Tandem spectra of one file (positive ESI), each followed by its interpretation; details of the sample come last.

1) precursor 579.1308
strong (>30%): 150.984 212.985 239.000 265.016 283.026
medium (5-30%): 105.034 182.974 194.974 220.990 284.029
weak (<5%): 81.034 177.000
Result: No annotation. Observed at 349 s.

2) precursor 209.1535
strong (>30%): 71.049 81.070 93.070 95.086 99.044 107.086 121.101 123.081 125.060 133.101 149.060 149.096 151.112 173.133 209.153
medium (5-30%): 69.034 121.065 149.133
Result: Composition C13H21O2+; not identified further. Observed at 297 s.
Peaks:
69.034 = C4H5O+
71.049 = C4H7O+
81.070 = C6H9+
93.070 = C7H9+
95.086 = C7H11+
99.044 = C5H7O2+
107.086 = C8H11+
121.065 = C8H9O+
121.101 = C9H13+
123.081 = C8H11O+
125.060 = C7H9O2+
133.101 = C10H13+
149.096 = C10H13O+
149.133 = C11H17+
151.112 = C10H15O+
173.133 = C13H17+
209.153 = C13H21O2+ precursor

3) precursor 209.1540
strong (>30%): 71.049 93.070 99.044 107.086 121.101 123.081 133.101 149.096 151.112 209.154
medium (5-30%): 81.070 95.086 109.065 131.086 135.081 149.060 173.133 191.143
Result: Composition C13H21O2+; not identified further. Observed at 266 s.
Peaks:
71.049 = C4H7O+
81.070 = C6H9+
93.070 = C7H9+
95.086 = C7H11+
99.044 = C5H7O2+
107.086 = C8H11+
109.065 = C7H9O+
121.101 = C9H13+
123.081 = C8H11O+
131.086 = C10H11+
133.101 = C10H13+
135.081 = C9H11O+
149.096 = C10H13O+
151.112 = C10H15O+
173.133 = C13H17+
191.143 = C13H19O+
209.154 = C13H21O2+ precursor

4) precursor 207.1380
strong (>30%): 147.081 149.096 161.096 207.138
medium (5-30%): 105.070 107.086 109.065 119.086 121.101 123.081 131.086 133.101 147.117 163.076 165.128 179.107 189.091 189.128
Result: Composition C13H19O2+; not identified further. Observed at 173 s.
Peaks:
105.070 = C8H9+
107.086 = C8H11+
109.065 = C7H9O+
119.086 = C9H11+
121.101 = C9H13+
123.081 = C8H11O+
131.086 = C10H11+
133.101 = C10H13+
147.081 = C10H11O+
147.117 = C11H15+
149.096 = C10H13O+
161.096 = C11H13O+
163.076 = C10H11O2+
165.128 = C11H17O+
179.107 = C11H15O2+
189.128 = C13H17O+
207.138 = C13H19O2+ precursor

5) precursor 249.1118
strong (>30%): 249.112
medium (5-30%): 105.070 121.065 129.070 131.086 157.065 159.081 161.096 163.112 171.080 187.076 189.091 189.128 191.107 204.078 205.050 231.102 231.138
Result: Composition C14H17O4+; not identified further. Observed at 188 s.
Peaks:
105.070 = C8H9+
121.065 = C8H9O+
129.070 = C10H9+
131.086 = C10H11+
157.065 = C11H9O+
159.081 = C11H11O+
161.096 = C11H13O+
163.112 = C11H15O+
171.080 = C12H11O+
187.076 = C12H11O2+
189.091 = C12H13O2+
191.107 = C12H15O2+
204.078 = C12H12O3+•
205.050 = C11H9O4+
231.102 = C14H15O3+
249.112 = C14H17O4+ precursor

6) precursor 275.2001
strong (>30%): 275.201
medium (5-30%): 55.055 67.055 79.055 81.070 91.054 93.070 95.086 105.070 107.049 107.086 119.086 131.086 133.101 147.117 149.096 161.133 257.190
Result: Composition C18H27O2+; not identified further. Class: Fatty Acyls. Observed at 312 s.
Peaks:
55.055 = C4H7+
67.055 = C5H7+
79.055 = C6H7+
81.070 = C6H9+
91.054 = C7H7+
93.070 = C7H9+
95.086 = C7H11+
105.070 = C8H9+
107.049 = C7H7O+
107.086 = C8H11+
119.086 = C9H11+
131.086 = C10H11+
133.101 = C10H13+
147.117 = C11H15+
149.096 = C10H13O+
161.133 = C12H17+
257.190 = C18H25O+
275.201 = C18H27O2+ precursor

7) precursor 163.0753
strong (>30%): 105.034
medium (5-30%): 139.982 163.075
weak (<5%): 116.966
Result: Composition C10H11O2+; not identified further. Observed at 101 s.
Peaks:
105.034 = C7H5O+
163.075 = C10H11O2+ precursor
Candidates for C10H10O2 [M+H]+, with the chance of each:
Allyl benzoate, C=CCOC(=O)c1ccccc1 0.30
Benzoylacetone, CC(=O)CC(=O)c1ccccc1 0.17
none of these 0.53

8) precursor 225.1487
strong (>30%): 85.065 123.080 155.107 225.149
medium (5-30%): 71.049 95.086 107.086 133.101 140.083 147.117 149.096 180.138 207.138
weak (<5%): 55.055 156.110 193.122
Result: Composition C13H21O3+; not identified further. Observed at 231 s.
Peaks:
55.055 = C4H7+
71.049 = C4H7O+
85.065 = C5H9O+
95.086 = C7H11+
107.086 = C8H11+
123.080 = C8H11O+
133.101 = C10H13+
147.117 = C11H15+
149.096 = C10H13O+
155.107 = C9H15O2+
193.122 = C12H17O2+
207.138 = C13H19O2+
225.149 = C13H21O3+ precursor

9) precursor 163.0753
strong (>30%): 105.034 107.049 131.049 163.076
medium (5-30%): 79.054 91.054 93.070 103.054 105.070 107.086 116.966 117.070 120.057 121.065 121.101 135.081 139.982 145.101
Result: Composition C10H11O2+; not identified further. Possibly formed in the source. Observed at 149 s.
Peaks:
79.054 = C6H7+
91.054 = C7H7+
93.070 = C7H9+
103.054 = C8H7+
105.034 = C7H5O+
105.070 = C8H9+
107.049 = C7H7O+
107.086 = C8H11+
117.070 = C9H9+
121.065 = C8H9O+
131.049 = C9H7O+
135.081 = C9H11O+
163.076 = C10H11O2+ precursor

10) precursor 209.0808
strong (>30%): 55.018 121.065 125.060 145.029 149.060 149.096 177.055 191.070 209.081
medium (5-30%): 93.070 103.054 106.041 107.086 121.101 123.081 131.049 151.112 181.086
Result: Composition C11H13O4+; not identified further. Observed at 191 s.
Peaks:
55.018 = C3H3O+
93.070 = C7H9+
103.054 = C8H7+
106.041 = C7H6O+•
107.086 = C8H11+
121.065 = C8H9O+
121.101 = C9H13+
123.081 = C8H11O+
125.060 = C7H9O2+
131.049 = C9H7O+
145.029 = C9H5O2+
149.060 = C9H9O2+
177.055 = C10H9O3+
181.086 = C10H13O3+
191.070 = C11H11O3+
209.081 = C11H13O4+ precursor

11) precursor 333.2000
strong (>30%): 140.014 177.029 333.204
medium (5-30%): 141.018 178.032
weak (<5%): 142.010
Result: Unassigned. Observed at 283 s.

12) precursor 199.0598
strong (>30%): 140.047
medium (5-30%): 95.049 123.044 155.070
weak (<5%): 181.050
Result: C9H10O5, seen as [M+H]+. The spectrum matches Syringic acid, COc1cc(C(=O)O)cc(OC)c1O (MSI level 2). Belongs to Benzene and substituted derivatives. Observed at 205 s.
Peaks:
95.049 = C6H7O+
123.044 = C7H7O2+
140.047 = C7H8O3+•
155.070 = C8H11O3+
181.050 = C9H9O4+

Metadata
Species: Homo sapiens
Instrument: Q Exactive
Preparation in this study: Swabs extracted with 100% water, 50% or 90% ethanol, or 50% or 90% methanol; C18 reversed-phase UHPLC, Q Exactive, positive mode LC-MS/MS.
Sample: swab type: S2; material: feces; method: C18 RP-UHPLC Q Exactive positive; extract: 100% water
Data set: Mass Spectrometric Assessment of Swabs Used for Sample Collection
Tags: Swab, metabolomics, GNPS, feces
Repository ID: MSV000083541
